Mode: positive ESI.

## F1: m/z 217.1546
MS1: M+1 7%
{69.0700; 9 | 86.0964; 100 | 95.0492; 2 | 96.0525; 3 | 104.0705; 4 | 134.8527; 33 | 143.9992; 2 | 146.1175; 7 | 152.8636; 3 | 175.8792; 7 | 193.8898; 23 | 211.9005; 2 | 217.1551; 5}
Main product ions: 146.1175 C7H16NO2+, 86.0964 C5H12N+, 69.0700 C5H9+. Ion C10H21N2O3+, likely [M+H]+ of C10H20N2O3; structure open. It comes off at 4.4 min. CE 57.
Chance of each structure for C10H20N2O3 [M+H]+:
  ethyl 2-[[(2S)-2-amino-4-methylpentanoyl]amino]acetate, CCOC(=O)CNC(=O)C(N)CC(C)C (0.05)
  COC(=O)C(C)NC(=O)C(N)CC(C)C (0.03)
  4-[[(2S)-2-amino-4-methylpentanoyl]amino]butanoic acid, CC(C)CC(N)C(=O)NCCCC(=O)O (in silico) (0.03)
  not listed (0.89)

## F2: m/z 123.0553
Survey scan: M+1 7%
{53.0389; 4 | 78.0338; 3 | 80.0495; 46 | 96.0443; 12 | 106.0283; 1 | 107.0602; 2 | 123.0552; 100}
Assigned ions: 96.0443 C5H6NO+, 80.0495 C5H6N+, 78.0338 C5H4N+, 53.0389 C4H5+. [M+H]+, C6H6N2O, N=C(O)c1cccnc1, Nicotinamide [level 2]. It comes off at 4.4 min. CE 57.

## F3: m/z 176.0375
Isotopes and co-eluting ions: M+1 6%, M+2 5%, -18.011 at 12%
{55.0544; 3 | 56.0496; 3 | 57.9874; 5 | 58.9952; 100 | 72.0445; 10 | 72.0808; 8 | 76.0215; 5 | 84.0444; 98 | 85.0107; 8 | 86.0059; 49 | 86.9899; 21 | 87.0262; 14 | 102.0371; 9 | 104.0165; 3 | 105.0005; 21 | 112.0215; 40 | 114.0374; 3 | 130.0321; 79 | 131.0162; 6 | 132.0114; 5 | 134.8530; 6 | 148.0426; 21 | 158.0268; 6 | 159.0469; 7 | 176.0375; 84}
Fragments: 130.0321 C5H8NOS+, 86.0059 C3H4NS+, 84.0444 C4H6NO+, 58.9952 C2H3S+. The ion is C6H10NO3S+. Likely class: Carboxylic acids and derivatives. It comes off at 4.4 min. CE 57.
Chance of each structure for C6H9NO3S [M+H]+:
  2-acetyl-1,3-thiazolidine-4-carboxylic acid, CC(=O)C1NC(C(=O)O)CS1 (0.27)
  O=CCC1NC(C(=O)O)CS1 (in silico) (0.03)
  not listed (0.70)

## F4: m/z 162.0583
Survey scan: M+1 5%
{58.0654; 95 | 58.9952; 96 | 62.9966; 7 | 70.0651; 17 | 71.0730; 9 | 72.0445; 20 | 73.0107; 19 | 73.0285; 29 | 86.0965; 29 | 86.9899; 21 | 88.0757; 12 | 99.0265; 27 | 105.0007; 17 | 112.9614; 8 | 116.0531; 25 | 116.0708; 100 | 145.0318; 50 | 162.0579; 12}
Fragments: 145.0318 C6H9O2S+, 116.0708 C5H10NO2+, 86.0965 C5H12N+, 73.0285 C3H5O2+, 58.9952 C2H3S+, 58.0654 C3H8N+. Ion C6H12NO2S+, likely [M+H]+ of C6H11NO2S; structure open. It comes off at 4.4 min. CE 57.
Chance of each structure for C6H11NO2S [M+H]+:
  2-ethyl-1,3-thiazolidine-4-carboxylic acid, CCC1NC(C(=O)O)CS1 (0.33)
  CC1(C)NC(C(=O)O)CS1 (0.19)
  6-methylthiomorpholine-3-carboxylic acid, CC1CNC(C(=O)O)CS1 (0.04)
  not listed (0.44)

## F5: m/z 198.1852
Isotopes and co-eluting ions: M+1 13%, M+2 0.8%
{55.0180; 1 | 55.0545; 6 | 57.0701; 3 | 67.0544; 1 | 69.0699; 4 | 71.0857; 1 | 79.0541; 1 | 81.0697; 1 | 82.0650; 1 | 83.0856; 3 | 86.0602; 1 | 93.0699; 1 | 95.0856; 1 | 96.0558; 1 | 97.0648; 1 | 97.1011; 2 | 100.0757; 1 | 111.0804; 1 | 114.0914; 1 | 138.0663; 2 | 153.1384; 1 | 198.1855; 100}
Fragments: 83.0856 C6H11+, 69.0699 C5H9+, 55.0545 C4H7+. C12H23NO, seen as [M+H]+. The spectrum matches Azacyclotridecan-2-one, O=C1CCCCCCCCCCCN1 (MSI level 2). The isomer N-Octyl-2-pyrrolidone (CCCCCCCCN1CCCC1=O) fits about as well. It comes off at 4.3 min. CE 57.

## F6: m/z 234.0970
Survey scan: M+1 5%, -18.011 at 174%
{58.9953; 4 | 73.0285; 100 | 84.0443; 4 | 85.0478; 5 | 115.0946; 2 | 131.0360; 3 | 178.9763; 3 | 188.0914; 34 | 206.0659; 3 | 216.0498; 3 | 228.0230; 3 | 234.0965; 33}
Fragment formulas: 188.0914 C8H14NO4+, 84.0443 C4H6NO+, 73.0285 C3H5O2+. Ion C9H16NO6+, likely [M+H]+ of C9H15NO6; structure open. It comes off at 4.3 min. CE 57.
Chance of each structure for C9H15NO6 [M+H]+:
  2-[bis(2-formyloxyethyl)amino]ethyl formate, O=COCCN(CCOC=O)CCOC=O (0.14)
  3-[bis(2-carboxyethyl)amino]propanoic acid, O=C(O)CCN(CCC(=O)O)CCC(=O)O (0.05)
  not listed (0.81)

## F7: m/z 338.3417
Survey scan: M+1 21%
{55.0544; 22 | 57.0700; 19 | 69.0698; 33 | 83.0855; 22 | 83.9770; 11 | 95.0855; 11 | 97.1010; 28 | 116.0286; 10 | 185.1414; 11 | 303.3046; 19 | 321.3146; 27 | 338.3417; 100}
Main product ions: 321.3146 C22H41O+, 97.1010 C7H13+, 83.0855 C6H11+, 69.0698 C5H9+, 57.0700 C4H9+, 55.0544 C4H7+. The ion is C22H44NO+. It comes off at 4.4 min. CE 57.

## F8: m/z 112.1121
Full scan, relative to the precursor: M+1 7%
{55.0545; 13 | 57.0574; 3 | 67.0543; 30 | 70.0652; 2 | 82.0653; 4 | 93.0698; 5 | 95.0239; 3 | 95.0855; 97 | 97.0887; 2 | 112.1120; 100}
Main product ions: 95.0855 C7H11+, 82.0653 C5H8N+, 67.0543 C5H7+, 55.0545 C4H7+. The ion is C7H14N+. It comes off at 4.3 min. CE 57.

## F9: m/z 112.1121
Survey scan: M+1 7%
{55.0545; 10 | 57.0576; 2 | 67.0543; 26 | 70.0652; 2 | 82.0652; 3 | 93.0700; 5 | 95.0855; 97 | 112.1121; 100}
Assigned ions: 95.0855 C7H11+, 67.0543 C5H7+, 55.0545 C4H7+. The ion is C7H14N+. It comes off at 4.4 min. CE 57.

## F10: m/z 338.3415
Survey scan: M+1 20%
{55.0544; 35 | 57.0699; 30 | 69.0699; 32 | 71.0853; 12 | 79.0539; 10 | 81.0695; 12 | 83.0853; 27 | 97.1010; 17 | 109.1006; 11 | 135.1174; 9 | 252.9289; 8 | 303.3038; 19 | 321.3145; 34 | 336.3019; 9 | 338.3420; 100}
Fragments: 321.3145 C22H41O+, 69.0699 C5H9+, 55.0544 C4H7+. The ion is C22H44NO+. It comes off at 4.3 min. CE 57.

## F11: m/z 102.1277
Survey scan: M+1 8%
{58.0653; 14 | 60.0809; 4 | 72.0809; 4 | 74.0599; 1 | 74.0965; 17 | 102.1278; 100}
The ion is C6H16N+. Likely class: Organonitrogen compounds. It comes off at 4.3 min. CE 57.

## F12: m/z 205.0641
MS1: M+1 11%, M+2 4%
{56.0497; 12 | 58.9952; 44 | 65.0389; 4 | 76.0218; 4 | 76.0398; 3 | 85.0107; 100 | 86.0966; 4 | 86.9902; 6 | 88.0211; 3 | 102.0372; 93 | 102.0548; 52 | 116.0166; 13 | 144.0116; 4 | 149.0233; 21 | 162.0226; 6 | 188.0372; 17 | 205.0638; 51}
Fragment formulas: 188.0372 C7H10NO3S+, 116.0166 C4H6NOS+, 102.0548 C4H8NO2+, 102.0372 C4H8NS+, 85.0107 C4H5S+, 58.9952 C2H3S+. The ion is C7H13N2O3S+. It comes off at 4.4 min. CE 57.

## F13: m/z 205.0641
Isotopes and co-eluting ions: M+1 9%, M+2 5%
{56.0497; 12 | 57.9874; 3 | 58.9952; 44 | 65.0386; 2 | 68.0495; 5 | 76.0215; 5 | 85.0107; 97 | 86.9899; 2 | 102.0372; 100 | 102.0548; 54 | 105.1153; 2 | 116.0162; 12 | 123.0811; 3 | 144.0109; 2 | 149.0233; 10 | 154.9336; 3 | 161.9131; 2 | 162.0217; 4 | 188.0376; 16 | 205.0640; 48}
Assigned ions: 102.0372 C4H8NS+, 85.0107 C4H5S+. The ion is C7H13N2O3S+. It comes off at 4.3 min. CE 57.

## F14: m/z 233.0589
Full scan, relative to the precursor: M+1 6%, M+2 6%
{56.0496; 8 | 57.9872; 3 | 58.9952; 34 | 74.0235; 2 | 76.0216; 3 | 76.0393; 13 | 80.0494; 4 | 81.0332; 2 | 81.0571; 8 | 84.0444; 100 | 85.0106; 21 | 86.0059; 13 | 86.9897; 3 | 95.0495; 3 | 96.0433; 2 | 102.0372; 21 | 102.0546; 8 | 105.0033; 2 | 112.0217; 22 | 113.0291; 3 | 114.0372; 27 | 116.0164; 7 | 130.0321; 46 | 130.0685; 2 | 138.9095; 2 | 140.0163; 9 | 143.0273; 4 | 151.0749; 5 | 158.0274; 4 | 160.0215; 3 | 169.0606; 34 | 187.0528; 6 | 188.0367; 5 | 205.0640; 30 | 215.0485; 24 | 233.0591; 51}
Fragment formulas: 205.0640 C7H13N2O3S+, 169.0606 C7H9N2O3+, 130.0321 C5H8NOS+, 114.0372 C5H8NS+, 84.0444 C4H6NO+, 58.9952 C2H3S+. The ion is C8H13N2O4S+. It comes off at 4.3 min. CE 57.

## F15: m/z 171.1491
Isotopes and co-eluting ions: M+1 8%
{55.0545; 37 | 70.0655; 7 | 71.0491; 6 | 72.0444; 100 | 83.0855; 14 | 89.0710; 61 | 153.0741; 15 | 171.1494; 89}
Fragment formulas: 89.0710 C3H9N2O+, 83.0855 C6H11+, 72.0444 C3H6NO+, 55.0545 C4H7+. Ion C9H19N2O+, likely [M+H]+ of C9H18N2O; structure open. It comes off at 4.3 min. CE 57.
Chance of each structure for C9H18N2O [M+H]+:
  3-Cyclohexyl-1,1-dimethylurea, CN(C)C(=O)NC1CCCCC1 (0.28)
  not listed (0.72)

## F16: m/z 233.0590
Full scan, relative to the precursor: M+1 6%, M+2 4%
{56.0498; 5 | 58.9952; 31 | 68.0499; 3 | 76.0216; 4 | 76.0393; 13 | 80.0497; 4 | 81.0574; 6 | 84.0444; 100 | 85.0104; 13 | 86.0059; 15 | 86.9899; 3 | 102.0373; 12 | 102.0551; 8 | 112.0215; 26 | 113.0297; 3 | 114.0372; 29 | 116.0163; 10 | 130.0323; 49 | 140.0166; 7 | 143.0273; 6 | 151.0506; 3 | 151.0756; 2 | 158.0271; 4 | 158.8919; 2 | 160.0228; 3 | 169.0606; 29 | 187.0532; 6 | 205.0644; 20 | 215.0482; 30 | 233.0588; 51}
Fragment formulas: 130.0323 C5H8NOS+, 84.0444 C4H6NO+, 58.9952 C2H3S+. The ion is C8H13N2O4S+. It comes off at 4.4 min. CE 57.

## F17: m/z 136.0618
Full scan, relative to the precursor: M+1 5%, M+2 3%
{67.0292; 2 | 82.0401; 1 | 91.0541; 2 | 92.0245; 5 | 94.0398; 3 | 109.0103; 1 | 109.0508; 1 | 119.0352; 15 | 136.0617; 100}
Fragment formulas: 119.0352 C5H3N4+, 94.0398 C4H4N3+, 92.0245 C4H2N3+. The ion is C5H6N5+. It comes off at 4.4 min. CE 57.

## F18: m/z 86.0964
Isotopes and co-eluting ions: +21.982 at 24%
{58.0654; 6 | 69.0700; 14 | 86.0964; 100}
Main product ions: 69.0700 C5H9+, 58.0654 C3H8N+. The ion is C5H12N+. May be an in-source fragment. It comes off at 4.4 min. CE 57.

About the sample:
Species: Homo sapiens
MS platform: Thermo Q Exactive HF hybrid Orbitrap
Run details: treatment: mock infection (DMEM only); material: A549 cells; time: 4 days; strain: A549; genotype: Human
Data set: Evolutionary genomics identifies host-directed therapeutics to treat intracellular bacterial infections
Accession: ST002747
